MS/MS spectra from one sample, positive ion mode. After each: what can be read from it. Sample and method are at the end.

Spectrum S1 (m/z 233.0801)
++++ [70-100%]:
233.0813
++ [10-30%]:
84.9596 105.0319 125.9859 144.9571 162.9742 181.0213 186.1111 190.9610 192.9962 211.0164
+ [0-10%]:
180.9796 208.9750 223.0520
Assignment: Unassigned. tR 0.7 min.

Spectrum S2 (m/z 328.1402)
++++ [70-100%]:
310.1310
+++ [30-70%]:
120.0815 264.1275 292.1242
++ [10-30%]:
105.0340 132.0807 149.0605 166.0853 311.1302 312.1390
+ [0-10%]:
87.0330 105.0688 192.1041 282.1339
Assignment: C15H22NO7+; most likely C15H21NO7 as [M+H]+. No structure assigned. tR 1.3 min.
Candidates for C15H21NO7 [M+H]+, with the chance of each: O=CC(NC(Cc1ccccc1)C(=O)O)C(O)C(O)C(O)CO (14%); none of these (86%)
Peaks: m/z 105.0340 C7H5O+; m/z 120.0815 C8H10N+; m/z 132.0807 C9H10N+; m/z 149.0605 C9H9O2+; m/z 282.1339 C14H20NO5+; m/z 310.1310 C15H20NO6+

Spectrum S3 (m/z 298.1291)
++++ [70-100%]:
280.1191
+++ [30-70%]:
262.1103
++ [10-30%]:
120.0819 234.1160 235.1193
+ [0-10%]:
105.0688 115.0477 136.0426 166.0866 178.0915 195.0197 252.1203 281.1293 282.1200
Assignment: Composition C14H20NO6+; not identified further. tR 2.1 min.
Peaks: m/z 120.0819 C8H10N+; m/z 166.0866 C9H12NO2+; m/z 280.1191 C14H18NO5+

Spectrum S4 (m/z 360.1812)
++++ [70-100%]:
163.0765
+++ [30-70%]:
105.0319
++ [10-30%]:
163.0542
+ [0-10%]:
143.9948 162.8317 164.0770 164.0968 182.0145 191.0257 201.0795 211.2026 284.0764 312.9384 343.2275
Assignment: Composition C20H26NO5+; not identified further. tR 2.2 min.
Peaks: m/z 163.0542 C13H7+; m/z 163.0765 C10H11O2+

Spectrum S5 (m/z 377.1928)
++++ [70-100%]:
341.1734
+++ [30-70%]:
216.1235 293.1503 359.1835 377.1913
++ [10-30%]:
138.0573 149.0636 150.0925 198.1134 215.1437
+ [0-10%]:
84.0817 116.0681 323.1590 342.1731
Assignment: C16H29N2O8+; most likely C16H28N2O8 as [M+H]+. No structure assigned. Class: Carboxylic acids and derivatives. tR 2.5 min.
Candidates for C16H28N2O8 [M+H]+, with the chance of each: CC(C)C(NCC(=O)C(O)C(O)C(O)CO)C(=O)N1CCCC1C(=O)O (in silico) (11%); none of these (89%)
Peaks: m/z 84.0817 C5H10N+; m/z 150.0925 C9H12NO+; m/z 198.1134 C10H16NO3+; m/z 215.1437 C15H19O+; m/z 216.1235 C10H18NO4+; m/z 293.1503 C15H21N2O4+; m/z 341.1734 C16H25N2O6+; m/z 359.1835 C16H27N2O7+; m/z 377.1913 precursor

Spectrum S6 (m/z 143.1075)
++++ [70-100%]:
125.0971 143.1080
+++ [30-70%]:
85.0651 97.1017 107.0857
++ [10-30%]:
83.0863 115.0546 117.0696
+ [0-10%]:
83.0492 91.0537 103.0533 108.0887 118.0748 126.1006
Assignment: C8H15O2+; most likely C8H14O2 as [M+H]+. No structure assigned. tR 2.6 min.
Peaks: m/z 83.0492 C5H7O+; m/z 83.0863 C6H11+; m/z 85.0651 C5H9O+; m/z 97.1017 C7H13+; m/z 107.0857 C8H11+; m/z 125.0971 C8H13O+; m/z 143.1080 precursor

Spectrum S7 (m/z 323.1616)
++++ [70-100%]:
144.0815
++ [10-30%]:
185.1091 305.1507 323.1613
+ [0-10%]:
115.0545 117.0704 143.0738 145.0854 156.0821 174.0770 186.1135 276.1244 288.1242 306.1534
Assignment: C16H23N2O5+; most likely C16H22N2O5 as [M+H]+. No structure assigned. tR 2.6 min.
Candidates for C16H22N2O5 [M+H]+, with the chance of each: OCC1OC(O)C(NCCc2c[nH]c3ccccc23)C(O)C1O (in silico) (7%); NCCc1cn(C2OC(CO)C(O)C(O)C2O)c2ccccc12 (6%); OCC1OC(NCCc2c[nH]c3ccccc23)C(O)C(O)C1O (in silico) (3%); none of these (84%)
Peaks: m/z 117.0704 C9H9+; m/z 144.0815 C10H10N+; m/z 156.0821 C11H10N+; m/z 174.0770 C7H12NO4+; m/z 185.1091 C12H13N2+; m/z 276.1244 C15H18NO4+; m/z 288.1242 C16H18NO4+; m/z 305.1507 C16H21N2O4+; m/z 323.1613 precursor

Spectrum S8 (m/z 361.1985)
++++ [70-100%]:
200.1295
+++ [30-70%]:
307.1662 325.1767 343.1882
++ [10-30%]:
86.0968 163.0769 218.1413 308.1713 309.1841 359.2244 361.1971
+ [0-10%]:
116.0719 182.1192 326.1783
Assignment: C16H29N2O7+; most likely C16H28N2O7 as [M+H]+. No structure assigned. tR 2.6 min.
Peaks: m/z 86.0968 C5H12N+; m/z 116.0719 C5H10NO2+; m/z 163.0769 C10H11O2+; m/z 182.1192 C10H16NO2+; m/z 200.1295 C10H18NO3+; m/z 218.1413 C13H18N2O+•; m/z 307.1662 C16H23N2O4+; m/z 325.1767 C16H25N2O5+; m/z 343.1882 C16H27N2O6+; m/z 361.1971 precursor

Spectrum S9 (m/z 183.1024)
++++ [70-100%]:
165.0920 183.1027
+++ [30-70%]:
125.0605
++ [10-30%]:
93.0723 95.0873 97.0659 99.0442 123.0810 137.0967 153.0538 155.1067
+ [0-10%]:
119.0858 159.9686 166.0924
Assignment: C10H15O3+; most likely C10H14O3 as [M+H]+. No structure assigned. tR 2.7 min.
Peaks: m/z 97.0659 C6H9O+; m/z 99.0442 C5H7O2+; m/z 119.0858 C9H11+; m/z 123.0810 C8H11O+; m/z 125.0605 C7H9O2+; m/z 137.0967 C9H13O+; m/z 155.1067 C9H15O2+; m/z 165.0920 C10H13O2+; m/z 183.1027 precursor

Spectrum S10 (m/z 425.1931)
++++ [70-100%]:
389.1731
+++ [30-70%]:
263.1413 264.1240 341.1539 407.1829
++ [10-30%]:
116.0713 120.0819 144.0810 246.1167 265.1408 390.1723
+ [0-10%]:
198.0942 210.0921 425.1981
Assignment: C20H29N2O8+; most likely C20H28N2O8 as [M+H]+. No structure assigned. tR 2.7 min.
Candidates for C20H28N2O8 [M+H]+, with the chance of each: O=C(CNC(Cc1ccccc1)C(=O)N1CCCC1C(=O)O)C(O)C(O)C(O)CO (in silico) (13%); O=C(O)C1CCCN1C(=O)C(Cc1ccccc1)NCC1(O)OC(CO)C(O)C1O (in silico) (4%); none of these (83%)
Peaks: m/z 116.0713 C5H10NO2+; m/z 120.0819 C8H10N+; m/z 144.0810 C10H10N+; m/z 210.0921 C14H12NO+; m/z 246.1167 C17H14N2+•; m/z 263.1413 C14H19N2O3+; m/z 264.1240 C14H18NO4+; m/z 265.1408 C10H21N2O6+; m/z 389.1731 C20H25N2O6+; m/z 407.1829 C20H27N2O7+; m/z 425.1981 precursor

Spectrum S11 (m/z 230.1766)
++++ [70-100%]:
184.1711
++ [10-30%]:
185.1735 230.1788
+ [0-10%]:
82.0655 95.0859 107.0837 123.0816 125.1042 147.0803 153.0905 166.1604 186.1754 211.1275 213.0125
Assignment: C12H24NO3+; most likely C12H23NO3 as [M+H]+. No structure assigned. tR 2.9 min.
Peaks: m/z 95.0859 C7H11+; m/z 166.1604 C11H20N+; m/z 184.1711 C11H22NO+; m/z 230.1788 precursor

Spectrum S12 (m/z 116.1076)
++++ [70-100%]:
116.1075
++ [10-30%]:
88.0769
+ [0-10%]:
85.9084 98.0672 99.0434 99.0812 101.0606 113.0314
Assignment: Composition C6H14NO+; not identified further. tR 2.9 min.
Peaks: m/z 88.0769 C4H10NO+; m/z 99.0812 C6H11O+; m/z 116.1075 precursor

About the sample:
Species: Homo sapiens
MS platform: maXis
Study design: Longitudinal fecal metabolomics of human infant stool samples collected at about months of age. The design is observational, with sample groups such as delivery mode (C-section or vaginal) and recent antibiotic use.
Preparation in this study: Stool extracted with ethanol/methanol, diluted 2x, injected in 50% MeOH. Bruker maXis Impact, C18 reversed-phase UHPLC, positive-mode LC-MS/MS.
Treatment: antibiotic use within <1 month
Extract: 90% EtOH
Clinical group: vaginal birth
Material: stool
Study: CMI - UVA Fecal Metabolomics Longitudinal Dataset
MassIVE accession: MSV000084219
